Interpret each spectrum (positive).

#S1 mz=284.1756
82.0653 (4), 86.0602 (10) <C4H8NO+>, 86.0966 (13) <C5H12N+>
109.0762 (100) <C6H9N2+>, 110.0714 (5) <C5H8N3+>, 175.0994 (6)
188.1071 (55) <C12H14NO+>, 189.1150 (32) <C12H15NO+•>, 257.1650 (94) <C16H21N2O+>
284.1756 (21) <C17H22N3O+ (precursor)>
ID: Ion formula C17H22N3O+; adduct and structure open. tR 1.6 min.

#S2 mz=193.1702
94.0653 (6) <C6H8N+>, 120.0811 (7) <C8H10N+>, 134.0967 (8) <C9H12N+>
148.1123 (7) <C10H14N+>, 150.1280 (6) <C10H16N+>, 151.0867 (5)
165.1390 (7) <C10H17N2+>, 176.1085 (6), 176.1438 (53) <C12H18N+>
193.1703 (100) <C12H21N2+ (precursor)>
ID: Ion C12H21N2+, likely [M+H]+ of C12H20N2; structure open. tR 2.6 min.

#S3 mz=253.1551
81.0701 (2) <C6H9+>, 84.0812 (2) <C5H10N+>, 139.0868 (28) <C7H11N2O+>
193.1349 (3), 194.1179 (2) <C11H16NO2+>, 207.1502 (6) <C12H19N2O+>
208.1706 (2), 235.1456 (2), 236.1447 (3)
253.1545 (100) <C13H21N2O3+ (precursor)>
ID: Ion formula C13H21N2O3+; adduct and structure open. tR 2.9 min.

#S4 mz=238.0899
164.0709 (5) <C9H10NO2+>, 187.0993 (3), 192.0478 (5) <C10H10NOS+>
192.1381 (4), 205.0556 (4), 220.0795 (100) <C12H14NOS+>
220.1336 (28), 238.0895 (76) <C12H16NO2S+ (precursor)>
ID: Ion formula probably C12H16NO2S+. tR 3.1 min.

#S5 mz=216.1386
91.0545 (8) <C7H7+>, 105.0701 (17) <C8H9+>, 122.0605 (4) <C7H8NO+>
124.0762 (4) <C7H10NO+>, 125.0838 (4), 131.0495 (3) <C9H7O+>
157.1017 (6) <C12H13+>, 160.1121 (6) <C11H14N+>, 188.1436 (6) <C13H18N+>
216.1382 (100) <C14H18NO+ (precursor)>
ID: Ion C14H18NO+, likely [M+H]+ of C14H17NO; structure open. tR 3.6 min.

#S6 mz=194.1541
95.0857 (4) <C7H11+>, 109.0650 (100) <C7H9O+>, 110.0601 (5) <C6H8NO+>
124.0761 (8) <C7H10NO+>, 135.0442 (56), 138.0914 (9) <C8H12NO+>
151.1123 (5) <C10H15O+>, 152.0709 (7), 152.1072 (5) <C9H14NO+>
194.1540 (79) <C12H20NO+ (precursor)>
ID: Ion formula C12H20NO+; adduct and structure open. tR 3.7 min.

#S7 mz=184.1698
97.0650 (15) <C6H9O+>, 113.9638 (6), 114.0915 (10) <C6H12NO+>
114.9653 (4), 131.9741 (3), 132.9765 (2)
137.9711 (2), 142.9612 (2), 160.9722 (2)
184.1699 (100) <C11H22NO+ (precursor)>
ID: Ion C11H22NO+, likely [M+H]+ of C11H21NO; structure open. tR 3.9 min.

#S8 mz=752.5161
87.0443 (27) <C4H7O2+>, 89.0599 (100) <C4H9O2+>, 121.0651 (20) <C8H9O+>
131.0704 (11) <C6H11O3+>, 133.0862 (70) <C6H13O3+>, 147.0808 (14) <C10H11O+>
165.0910 (10) <C10H13O2+>, 177.1126 (22) <C8H17O4+>, 233.1903 (27) <C16H25O+>
277.2163 (35) <C18H29O2+>
ID: Ion C38H74NO13+, likely [M+NH4]+ of C38H70O13; structure open. tR 5.2 min.
Structure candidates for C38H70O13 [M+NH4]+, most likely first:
CC(C)(C)CC(C)(C)c1ccc(OCCOCCOCCOCCOCCOCCOCCOCCOCCOCCOCCOCCO)cc1 (48%)
CCCCCCCCc1ccc(OCCOCCOCCOCCOCCOCCOCCOCCOCCOCCOCCOCCO)cc1 (12%)
something else (40%)

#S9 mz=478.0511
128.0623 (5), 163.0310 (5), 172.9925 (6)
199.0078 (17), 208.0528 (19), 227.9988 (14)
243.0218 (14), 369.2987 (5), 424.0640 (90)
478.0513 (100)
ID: No annotation. tR 6.3 min.

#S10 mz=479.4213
197.1652 (48) <C11H21N2O+>, 198.1492 (100) <C11H20NO2+>, 215.1761 (25) <C11H23N2O2+>
307.3109 (33) <C20H39N2+>, 308.2950 (83) <C20H38NO+>, 325.3217 (16) <C20H41N2O+>
378.2432 (4), 461.4107 (3), 479.4220 (22) <C29H55N2O3+ (precursor)>
ID: Ion C29H55N2O3+, likely [M+H]+ of C29H54N2O3; structure open. Class: Fatty Acyls. tR 6.5 min.

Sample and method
Sample origin: Homo sapiens
Instrument: Q Exactive
Extract: methanol-water (1:1)
Material: tooth powder
Method: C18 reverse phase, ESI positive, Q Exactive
Clinical group: no disease reported
Study: phase2 1000 teeth
Accession: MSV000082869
